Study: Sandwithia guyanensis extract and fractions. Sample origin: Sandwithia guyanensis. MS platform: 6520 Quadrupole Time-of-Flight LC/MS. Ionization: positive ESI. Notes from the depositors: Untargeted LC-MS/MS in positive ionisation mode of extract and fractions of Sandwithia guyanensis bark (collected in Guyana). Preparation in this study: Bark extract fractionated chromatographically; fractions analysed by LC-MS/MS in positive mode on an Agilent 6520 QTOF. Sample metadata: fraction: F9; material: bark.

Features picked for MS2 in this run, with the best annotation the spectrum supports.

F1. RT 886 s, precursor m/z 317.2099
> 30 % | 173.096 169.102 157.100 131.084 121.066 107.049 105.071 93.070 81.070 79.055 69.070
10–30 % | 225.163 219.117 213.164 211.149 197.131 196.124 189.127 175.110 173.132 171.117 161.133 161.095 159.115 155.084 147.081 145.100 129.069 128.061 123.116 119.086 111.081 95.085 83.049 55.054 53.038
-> Ion C20H29O3+, likely [M+H]+ of C20H28O3; structure open.
Fragment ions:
  53.038 = C4H5+
  55.054 = C4H7+
  69.070 = C5H9+
  79.055 = C6H7+
  81.070 = C6H9+
  83.049 = C5H7O+
  93.070 = C7H9+
  95.085 = C7H11+
  105.071 = C8H9+
  107.049 = C7H7O+
  111.081 = C7H11O+
  119.086 = C9H11+ (loss of C11H18O3)
  123.116 = C9H15+ (loss of C11H14O3)
  129.069 = C10H9+ (loss of C10H20O3)
  147.081 = C10H11O+ (loss of C10H18O2)
  157.100 = C12H13+ (loss of C8H16O3)
  161.133 = C12H17+ (loss of C8H12O3)
  169.102 = C13H13+ (loss of C7H16O3)
  171.117 = C13H15+ (loss of C7H14O3)
  173.096 = C12H13O+ (loss of C8H16O2)
  173.132 = C13H17+ (loss of C7H12O3)
  189.127 = C13H17O+ (loss of C7H12O2)
  196.124 = C15H16+•
  211.149 = C16H19+ (loss of C4H10O3)
  213.164 = C16H21+ (loss of C4H8O3)
  219.117 = C17H15+ (loss of C3H14O3)
  225.163 = C17H21+ (loss of C3H8O3)

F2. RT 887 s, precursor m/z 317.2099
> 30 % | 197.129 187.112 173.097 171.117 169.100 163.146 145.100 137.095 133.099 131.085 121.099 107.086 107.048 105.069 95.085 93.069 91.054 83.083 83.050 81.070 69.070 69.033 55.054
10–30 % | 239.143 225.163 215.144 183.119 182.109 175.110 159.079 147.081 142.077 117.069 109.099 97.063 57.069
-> Ion formula C20H29O3+; adduct and structure open.
Candidates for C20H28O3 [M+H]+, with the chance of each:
  Gestronol, CC(=O)C1(O)CCC2C3CCC4=CC(=O)CCC4C3CCC21C 0.23
  5,6-epoxyretinoate, CC(C=CC12OC1(C)CCCC2(C)C)=CC=CC(C)=CC(=O)O 0.05
  none of these 0.72
Fragment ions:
  55.054 = C4H7+
  57.069 = C4H9+
  69.033 = C4H5O+
  69.070 = C5H9+
  81.070 = C6H9+
  83.050 = C5H7O+
  91.054 = C7H7+
  93.069 = C7H9+
  95.085 = C7H11+
  105.069 = C8H9+
  107.086 = C8H11+
  131.085 = C10H11+ (loss of C10H18O3)
  137.095 = C9H13O+ (loss of C11H16O2)
  142.077 = C11H10+•
  147.081 = C10H11O+ (loss of C10H18O2)
  171.117 = C13H15+ (loss of C7H14O3)
  182.109 = C14H14+•
  187.112 = C13H15O+ (loss of C7H14O2)
  215.144 = C15H19O+ (loss of C5H10O2)
  239.143 = C17H19O+ (loss of C3H10O2)

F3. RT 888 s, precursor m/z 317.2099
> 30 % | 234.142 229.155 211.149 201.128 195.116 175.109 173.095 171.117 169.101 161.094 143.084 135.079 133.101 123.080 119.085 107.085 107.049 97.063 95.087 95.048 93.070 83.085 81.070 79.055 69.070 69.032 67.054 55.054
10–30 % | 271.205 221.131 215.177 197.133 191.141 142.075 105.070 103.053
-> Ion formula C20H29O3+; adduct and structure open.
Candidates, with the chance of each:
  hydroxyretinoate, CC(C=CC1=C(C)C(O)CCC1(C)C)=CC=CC(C)=CC(=O)O as [M+H]+ 0.06
  5,6-epoxyretinoate, CC(C=CC12OC1(C)CCCC2(C)C)=CC=CC(C)=CC(=O)O as [M+H]+ 0.05
  PGI2, CCCCCC(O)C=CC1C(O)CC2OC(=CCCCC(=O)O)CC21 as [M+H-2H2O]+ 0.04
  Spongia-13(16),14-dien-19-oic acid, CC1(C(=O)O)CCCC2(C)C1CCC1(C)c3cocc3CCC12 as [M+H]+ 0.04
  none of these 0.81
Fragment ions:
  55.054 = C4H7+
  67.054 = C5H7+
  69.070 = C5H9+
  79.055 = C6H7+
  81.070 = C6H9+
  83.085 = C6H11+
  93.070 = C7H9+
  105.070 = C8H9+
  107.049 = C7H7O+
  107.085 = C8H11+
  119.085 = C9H11+ (loss of C11H18O3)
  123.080 = C8H11O+ (loss of C12H18O2)
  133.101 = C10H13+ (loss of C10H16O3)
  169.101 = C13H13+ (loss of C7H16O3)
  171.117 = C13H15+ (loss of C7H14O3)
  197.133 = C15H17+ (loss of C5H12O3)
  201.128 = C14H17O+ (loss of C6H12O2)
  211.149 = C16H19+ (loss of C4H10O3)
  271.205 = C19H27O+ (loss of CH2O2)

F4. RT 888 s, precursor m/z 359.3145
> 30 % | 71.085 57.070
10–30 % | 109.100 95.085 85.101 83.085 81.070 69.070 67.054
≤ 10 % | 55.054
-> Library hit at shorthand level: MG 18:0 | C21H42O4 | [M+H]+. Compound class: monoacylglycerol.
Fragment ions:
  55.054 = C4H7+
  57.070 = C4H9+
  67.054 = C5H7+
  69.070 = C5H9+
  71.085 = C5H11+
  81.070 = C6H9+
  83.085 = C6H11+
  85.101 = C6H13+
  95.085 = C7H11+
  109.100 = C8H13+

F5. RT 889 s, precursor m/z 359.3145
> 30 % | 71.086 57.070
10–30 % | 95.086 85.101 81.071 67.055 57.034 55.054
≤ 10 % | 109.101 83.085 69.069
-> Ion C21H43O4+, likely [M+H]+ of C21H42O4; structure open. Class: Glycerolipids.
Fragment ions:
  55.054 = C4H7+
  57.034 = C3H5O+
  57.070 = C4H9+
  67.055 = C5H7+
  69.069 = C5H9+
  71.086 = C5H11+
  85.101 = C6H13+
  95.086 = C7H11+
  109.101 = C8H13+

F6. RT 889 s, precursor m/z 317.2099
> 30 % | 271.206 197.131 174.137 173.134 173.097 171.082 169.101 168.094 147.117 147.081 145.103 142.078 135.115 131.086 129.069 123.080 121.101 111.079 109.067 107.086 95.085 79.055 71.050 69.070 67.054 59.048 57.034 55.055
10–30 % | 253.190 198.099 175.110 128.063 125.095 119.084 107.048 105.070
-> Ion formula C20H29O3+; adduct and structure open.
Fragment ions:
  55.055 = C4H7+
  57.034 = C3H5O+
  67.054 = C5H7+
  69.070 = C5H9+
  71.050 = C4H7O+
  95.085 = C7H11+
  105.070 = C8H9+
  107.048 = C7H7O+
  107.086 = C8H11+
  121.101 = C9H13+ (loss of C11H16O3)
  123.080 = C8H11O+ (loss of C12H18O2)
  128.063 = C10H8+•
  131.086 = C10H11+ (loss of C10H18O3)
  142.078 = C11H10+•
  147.081 = C10H11O+ (loss of C10H18O2)
  147.117 = C11H15+ (loss of C9H14O3)
  168.094 = C13H12+•
  169.101 = C13H13+ (loss of C7H16O3)
  173.097 = C12H13O+ (loss of C8H16O2)
  271.206 = C19H27O+ (loss of CH2O2)

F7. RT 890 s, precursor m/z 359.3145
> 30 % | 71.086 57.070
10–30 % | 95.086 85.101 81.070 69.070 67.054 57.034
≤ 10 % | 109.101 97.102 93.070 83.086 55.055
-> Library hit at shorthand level: MG 18:0 | C21H42O4 | [M+H]+. (monoacylglycerol).
Fragment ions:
  55.055 = C4H7+
  57.034 = C3H5O+
  57.070 = C4H9+
  67.054 = C5H7+
  69.070 = C5H9+
  71.086 = C5H11+
  81.070 = C6H9+
  83.086 = C6H11+
  85.101 = C6H13+
  93.070 = C7H9+
  95.086 = C7H11+
  109.101 = C8H13+

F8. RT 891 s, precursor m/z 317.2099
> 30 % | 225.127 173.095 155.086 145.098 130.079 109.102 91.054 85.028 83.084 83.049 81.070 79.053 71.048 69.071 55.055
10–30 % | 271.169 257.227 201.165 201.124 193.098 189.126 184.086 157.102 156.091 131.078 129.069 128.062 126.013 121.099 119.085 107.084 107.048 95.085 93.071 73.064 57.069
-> Ion formula C20H29O3+; adduct and structure open.
Candidates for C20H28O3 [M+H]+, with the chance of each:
  hydroxyretinoate, CC(C=CC1=C(C)C(O)CCC1(C)C)=CC=CC(C)=CC(=O)O 0.06
  15-deoxy-PGJ2, CCCCCC=CC=C1C(=O)C=CC1CC=CCCCC(=O)O 0.04
  none of these 0.90
Fragment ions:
  55.055 = C4H7+
  57.069 = C4H9+
  69.071 = C5H9+
  71.048 = C4H7O+
  73.064 = C4H9O+
  79.053 = C6H7+
  81.070 = C6H9+
  83.049 = C5H7O+
  85.028 = C4H5O2+
  91.054 = C7H7+
  95.085 = C7H11+
  107.048 = C7H7O+
  119.085 = C9H11+ (loss of C11H18O3)
  128.062 = C10H8+•
  129.069 = C10H9+ (loss of C10H20O3)
  155.086 = C12H11+ (loss of C8H18O3)
  157.102 = C12H13+ (loss of C8H16O3)
  201.165 = C15H21+ (loss of C5H8O3)
  271.169 = C18H23O2+ (loss of C2H6O)

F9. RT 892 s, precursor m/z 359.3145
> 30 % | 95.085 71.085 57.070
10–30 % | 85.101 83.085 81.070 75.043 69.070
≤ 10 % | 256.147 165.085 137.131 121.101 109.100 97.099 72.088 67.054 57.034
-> MG 18:0, C21H42O4, [M+H]+ (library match). (monoacylglycerol).
Fragment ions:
  57.034 = C3H5O+
  57.070 = C4H9+
  67.054 = C5H7+
  69.070 = C5H9+
  71.085 = C5H11+
  81.070 = C6H9+
  83.085 = C6H11+
  85.101 = C6H13+
  95.085 = C7H11+
  121.101 = C9H13+

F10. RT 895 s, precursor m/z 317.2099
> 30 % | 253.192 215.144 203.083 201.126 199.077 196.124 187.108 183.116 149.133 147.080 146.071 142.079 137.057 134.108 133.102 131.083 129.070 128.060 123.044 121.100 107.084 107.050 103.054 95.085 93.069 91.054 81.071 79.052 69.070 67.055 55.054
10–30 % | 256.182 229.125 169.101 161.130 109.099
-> Ion formula C20H29O3+; adduct and structure open.
Fragment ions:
  55.054 = C4H7+
  67.055 = C5H7+
  69.070 = C5H9+
  81.071 = C6H9+
  91.054 = C7H7+
  93.069 = C7H9+
  95.085 = C7H11+
  103.054 = C8H7+
  123.044 = C7H7O2+ (loss of C13H22O)
  129.070 = C10H9+ (loss of C10H20O3)
  133.102 = C10H13+ (loss of C10H16O3)
  147.080 = C10H11O+ (loss of C10H18O2)
  149.133 = C11H17+ (loss of C9H12O3)
  169.101 = C13H13+ (loss of C7H16O3)
  183.116 = C14H15+ (loss of C6H14O3)
  196.124 = C15H16+•
  215.144 = C15H19O+ (loss of C5H10O2)
  256.182 = C18H24O+•

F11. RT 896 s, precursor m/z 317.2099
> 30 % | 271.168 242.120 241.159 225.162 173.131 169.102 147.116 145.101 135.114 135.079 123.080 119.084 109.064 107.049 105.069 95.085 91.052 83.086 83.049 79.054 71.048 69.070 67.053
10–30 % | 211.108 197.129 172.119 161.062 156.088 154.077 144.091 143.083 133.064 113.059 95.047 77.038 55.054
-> Ion formula C20H29O3+; adduct and structure open.
Fragment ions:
  55.054 = C4H7+
  67.053 = C5H7+
  69.070 = C5H9+
  77.038 = C6H5+
  79.054 = C6H7+
  83.049 = C5H7O+
  83.086 = C6H11+
  95.085 = C7H11+
  105.069 = C8H9+
  107.049 = C7H7O+
  109.064 = C7H9O+
  113.059 = C6H9O2+
  123.080 = C8H11O+ (loss of C12H18O2)
  145.101 = C11H13+ (loss of C9H16O3)
  147.116 = C11H15+ (loss of C9H14O3)
  154.077 = C12H10+•
  169.102 = C13H13+ (loss of C7H16O3)
  241.159 = C17H21O+ (loss of C3H8O2)
  271.168 = C18H23O2+ (loss of C2H6O)

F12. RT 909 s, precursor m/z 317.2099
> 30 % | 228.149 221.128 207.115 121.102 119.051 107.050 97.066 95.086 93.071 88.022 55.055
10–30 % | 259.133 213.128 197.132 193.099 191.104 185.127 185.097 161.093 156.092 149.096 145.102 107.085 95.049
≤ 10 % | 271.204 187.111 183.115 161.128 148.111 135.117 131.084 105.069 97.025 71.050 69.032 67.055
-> Ion formula C20H29O3+; adduct and structure open.
Fragment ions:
  55.055 = C4H7+
  67.055 = C5H7+
  71.050 = C4H7O+
  93.071 = C7H9+
  95.049 = C6H7O+
  95.086 = C7H11+
  105.069 = C8H9+
  107.050 = C7H7O+
  107.085 = C8H11+
  121.102 = C9H13+ (loss of C11H16O3)
  135.117 = C10H15+ (loss of C10H14O3)
  145.102 = C11H13+ (loss of C9H16O3)
  149.096 = C10H13O+ (loss of C10H16O2)
  185.097 = C13H13O+ (loss of C7H16O2)
  187.111 = C13H15O+ (loss of C7H14O2)
  197.132 = C15H17+ (loss of C5H12O3)
  213.128 = C15H17O+ (loss of C5H12O2)
  259.133 = C16H19O3+ (loss of C4H10)

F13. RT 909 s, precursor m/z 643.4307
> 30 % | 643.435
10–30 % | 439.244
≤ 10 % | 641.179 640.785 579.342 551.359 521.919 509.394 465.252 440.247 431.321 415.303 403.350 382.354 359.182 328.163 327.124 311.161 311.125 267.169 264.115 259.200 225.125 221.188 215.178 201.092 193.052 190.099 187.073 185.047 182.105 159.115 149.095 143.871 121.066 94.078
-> No annotation.

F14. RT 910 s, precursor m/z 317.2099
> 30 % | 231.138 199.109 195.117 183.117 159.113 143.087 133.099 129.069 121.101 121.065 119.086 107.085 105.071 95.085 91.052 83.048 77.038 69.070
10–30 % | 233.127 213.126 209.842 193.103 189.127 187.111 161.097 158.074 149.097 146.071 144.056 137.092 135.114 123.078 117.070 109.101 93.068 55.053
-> Ion formula C20H29O3+; adduct and structure open.
Fragment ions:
  69.070 = C5H9+
  77.038 = C6H5+
  95.085 = C7H11+
  105.071 = C8H9+
  107.085 = C8H11+
  109.101 = C8H13+
  117.070 = C9H9+
  119.086 = C9H11+ (loss of C11H18O3)
  121.065 = C8H9O+ (loss of C12H20O2)
  121.101 = C9H13+ (loss of C11H16O3)
  129.069 = C10H9+ (loss of C10H20O3)
  149.097 = C10H13O+ (loss of C10H16O2)
  161.097 = C11H13O+ (loss of C9H16O2)
  183.117 = C14H15+ (loss of C6H14O3)
  187.111 = C13H15O+ (loss of C7H14O2)
  189.127 = C13H17O+ (loss of C7H12O2)
  231.138 = C15H19O2+ (loss of C5H10O)

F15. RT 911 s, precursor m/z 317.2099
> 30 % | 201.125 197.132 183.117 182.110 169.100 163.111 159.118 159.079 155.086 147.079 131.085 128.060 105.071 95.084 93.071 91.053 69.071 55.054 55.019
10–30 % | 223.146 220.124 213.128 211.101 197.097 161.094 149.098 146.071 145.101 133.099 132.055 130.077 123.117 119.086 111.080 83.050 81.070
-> Ion formula C20H29O3+; adduct and structure open.
Fragment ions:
  55.054 = C4H7+
  69.071 = C5H9+
  81.070 = C6H9+
  83.050 = C5H7O+
  91.053 = C7H7+
  93.071 = C7H9+
  105.071 = C8H9+
  111.080 = C7H11O+
  119.086 = C9H11+ (loss of C11H18O3)
  123.117 = C9H15+ (loss of C11H14O3)
  130.077 = C10H10+•
  131.085 = C10H11+ (loss of C10H18O3)
  145.101 = C11H13+ (loss of C9H16O3)
  155.086 = C12H11+ (loss of C8H18O3)
  159.118 = C12H15+ (loss of C8H14O3)
  163.111 = C11H15O+ (loss of C9H14O2)
  169.100 = C13H13+ (loss of C7H16O3)
  182.110 = C14H14+•
  183.117 = C14H15+ (loss of C6H14O3)
  197.132 = C15H17+ (loss of C5H12O3)
  213.128 = C15H17O+ (loss of C5H12O2)
  220.124 = C17H16+•

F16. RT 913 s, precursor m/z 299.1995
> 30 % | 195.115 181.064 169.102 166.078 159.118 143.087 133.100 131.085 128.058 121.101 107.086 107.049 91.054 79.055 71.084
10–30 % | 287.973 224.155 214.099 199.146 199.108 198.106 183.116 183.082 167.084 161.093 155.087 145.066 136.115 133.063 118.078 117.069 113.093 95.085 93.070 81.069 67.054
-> Ion formula C20H27O2+; adduct and structure open.
Fragment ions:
  67.054 = C5H7+
  81.069 = C6H9+
  91.054 = C7H7+
  93.070 = C7H9+
  95.085 = C7H11+
  107.049 = C7H7O+ (loss of C13H20O)
  107.086 = C8H11+ (loss of C12H16O2)
  117.069 = C9H9+ (loss of C11H18O2)
  118.078 = C9H10+•
  121.101 = C9H13+ (loss of C11H14O2)
  131.085 = C10H11+ (loss of C10H16O2)
  133.100 = C10H13+ (loss of C10H14O2)
  159.118 = C12H15+ (loss of C8H12O2)
  166.078 = C13H10+•
  169.102 = C13H13+ (loss of C7H14O2)
  214.099 = C14H14O2+•

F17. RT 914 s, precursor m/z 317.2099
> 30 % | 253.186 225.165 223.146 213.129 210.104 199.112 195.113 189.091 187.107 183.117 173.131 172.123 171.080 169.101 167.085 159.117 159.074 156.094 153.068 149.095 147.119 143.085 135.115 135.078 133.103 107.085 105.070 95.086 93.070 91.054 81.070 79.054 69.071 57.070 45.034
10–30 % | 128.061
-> Ion formula C20H29O3+; adduct and structure open.
Candidates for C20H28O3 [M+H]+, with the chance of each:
  hydroxyretinoate, CC(C=CC1=C(C)C(O)CCC1(C)C)=CC=CC(C)=CC(=O)O 0.19
  CC(C=CC=C(C)C1C=C2C(C)(C)CCCC2(C)O1)=CC(=O)O 0.04
  none of these 0.77
Fragment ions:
  45.034 = C2H5O+
  57.070 = C4H9+
  69.071 = C5H9+
  79.054 = C6H7+
  81.070 = C6H9+
  91.054 = C7H7+
  93.070 = C7H9+
  95.086 = C7H11+
  105.070 = C8H9+
  107.085 = C8H11+
  143.085 = C11H11+ (loss of C9H18O3)
  156.094 = C12H12+•
  159.117 = C12H15+ (loss of C8H14O3)
  167.085 = C13H11+ (loss of C7H18O3)
  169.101 = C13H13+ (loss of C7H16O3)
  171.080 = C12H11O+ (loss of C8H18O2)
  183.117 = C14H15+ (loss of C6H14O3)
  189.091 = C12H13O2+ (loss of C8H16O)
  199.112 = C14H15O+ (loss of C6H14O2)
  225.165 = C17H21+ (loss of C3H8O3)

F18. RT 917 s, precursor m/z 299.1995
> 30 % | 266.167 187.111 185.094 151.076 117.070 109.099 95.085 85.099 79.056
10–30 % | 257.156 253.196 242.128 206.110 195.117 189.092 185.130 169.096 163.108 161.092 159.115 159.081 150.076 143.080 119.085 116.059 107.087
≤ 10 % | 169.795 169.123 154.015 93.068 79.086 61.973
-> Ion formula C20H27O2+; adduct and structure open.
Fragment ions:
  95.085 = C7H11+
  107.087 = C8H11+ (loss of C12H16O2)
  117.070 = C9H9+ (loss of C11H18O2)
  119.085 = C9H11+ (loss of C11H16O2)
  151.076 = C9H11O2+ (loss of C11H16)
  159.081 = C11H11O+ (loss of C9H16O)
  187.111 = C13H15O+ (loss of C7H12O)
  195.117 = C15H15+ (loss of C5H12O2)
  253.196 = C19H25+ (loss of CH2O2)
  266.167 = C19H22O+•
